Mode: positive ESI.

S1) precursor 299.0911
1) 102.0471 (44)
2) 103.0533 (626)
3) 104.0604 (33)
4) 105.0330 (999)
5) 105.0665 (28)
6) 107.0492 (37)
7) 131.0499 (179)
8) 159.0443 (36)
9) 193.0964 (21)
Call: Not annotated. Retention time: 317 s.

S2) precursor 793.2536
1) 107.0849 (65) = C8H11+
2) 121.1007 (225)
3) 149.0955 (132) = C10H13O+
4) 167.1077 (37)
5) 293.1375 (22)
6) 303.0486 (999) = C15H11O7+
7) 311.1450 (20)
Call: Composition C37H45O19+; not identified further. Class: Flavonoids. Retention time: 318 s.

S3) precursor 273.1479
1) 105.0308 (94)
2) 107.0460 (102)
3) 115.0523 (198)
4) 116.0642 (92)
5) 117.0692 (224) = C9H9+
6) 123.0432 (177) = C7H7O2+
7) 144.0560 (118) = C10H8O+•
8) 151.0383 (999) = C8H7O3+
9) 155.0831 (145)
10) 161.0986 (101)
Call: Composition C17H21O3+; not identified further. Retention time: 319 s.
Possible structures for C17H20O3 [M+H]+ (probability): 0.18 CC1=CCC(C2(C)Cc3c(O)cc(C=O)cc3O2)CC1; 0.10 CC1=CCC(C2(C)Cc3c(O)ccc(C=O)c3O2)CC1; 0.72 none of these

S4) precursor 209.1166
1) 105.0695 (477) = C8H9+
2) 106.0391 (317)
3) 107.0490 (463) = C7H7O+
4) 107.0869 (331)
5) 109.0642 (999) = C7H9O+
6) 115.0525 (415)
7) 127.0524 (337)
8) 130.0786 (392)
9) 133.1006 (540)
10) 150.0312 (335)
Call: Composition C12H17O3+; not identified further. Retention time: 325 s.

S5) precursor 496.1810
1) 103.0544 (39)
2) 104.1054 (21)
3) 105.0325 (279) = C7H5O+
4) 105.0701 (111) = C8H9+
5) 109.1016 (26)
6) 121.0646 (138) = C8H9O+
7) 131.0490 (77) = C9H7O+
8) 149.0595 (335) = C9H9O2+
9) 159.0435 (185) = C10H7O2+
10) 177.0538 (999) = C10H9O3+
Call: Ion C23H30NO11+, likely [M+NH4]+ of C23H26O11; structure open. Retention time: 350 s.

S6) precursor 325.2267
1) 105.0680 (84)
2) 107.0855 (58) = C8H11+
3) 130.0658 (90)
4) 144.0808 (114) = C10H10N+
5) 167.0731 (134) = C12H9N+•
6) 168.0813 (110)
7) 170.0961 (63) = C12H12N+
8) 181.0869 (61)
9) 182.0953 (999) = C13H12N+
10) 196.1108 (291) = C14H14N+
Call: Composition C21H29N2O+; not identified further. Retention time: 358 s.

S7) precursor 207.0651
1) 101.0383 (849) = C8H5+
2) 103.0545 (230) = C8H7+
3) 105.0698 (211) = C8H9+
4) 115.0538 (284) = C9H7+ (loss of C2H4O4)
5) 117.0332 (467) = C8H5O+ (loss of C3H6O3)
6) 118.0407 (999) = C8H6O+•
7) 119.0476 (267) = C8H7O+ (loss of C3H4O3)
8) 129.0324 (747) = C9H5O+ (loss of C2H6O3)
9) 130.0418 (202)
10) 145.0269 (475) = C9H5O2+ (loss of C2H6O2)
Call: Ion C11H11O4+, likely [M+H]+ of C11H10O4; structure open. Retention time: 359 s.

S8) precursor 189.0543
1) 101.0382 (911) = C8H5+ (loss of C3H4O3)
2) 102.0452 (784) = C8H6+•
3) 103.0531 (151) = C8H7+ (loss of C3H2O3)
4) 117.0328 (99) = C8H5O+ (loss of C3H4O2)
5) 118.0415 (347) = C8H6O+•
6) 129.0326 (999) = C9H5O+ (loss of C2H4O2)
7) 130.0786 (71)
8) 131.0500 (135)
9) 145.0270 (428) = C9H5O2+ (loss of C2H4O)
10) 146.0357 (96)
Call: Composition C11H9O3+; not identified further. Retention time: 359 s.

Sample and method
Organism or sample type: Oldenlandia diffusa
Mass spectrometer: 6545 Q-TOF LC/MS
Preparation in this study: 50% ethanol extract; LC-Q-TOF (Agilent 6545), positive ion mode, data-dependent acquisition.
Sample: extract: 50% ethanol; material: herbal medicine (traditional Chinese medicine) extract
Dataset: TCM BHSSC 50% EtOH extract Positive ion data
